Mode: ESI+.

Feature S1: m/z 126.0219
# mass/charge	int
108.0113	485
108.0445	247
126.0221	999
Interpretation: Best structure, with high confidence: Taurine, NCCS(=O)(=O)O (C2H7NO3S, [M+H]+). Observed at 475 s. Energy setting: 57.
Candidates for C2H7NO3S [M+H]+, with the chance of each: Taurine, NCCS(=O)(=O)O 0.95; none of these 0.05
Fragment ions: 108.0113: C2H6NO2S+; 126.0221: C2H8NO3S+ (precursor)

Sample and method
Species: Homo sapiens
Instrument: Thermo Q Exactive HF hybrid Orbitrap
Treatment: mock infection (DMEM only)
Material: A549 cells
Time: 4 days
Strain: A549
Sample metadata: genotype: Human
Project: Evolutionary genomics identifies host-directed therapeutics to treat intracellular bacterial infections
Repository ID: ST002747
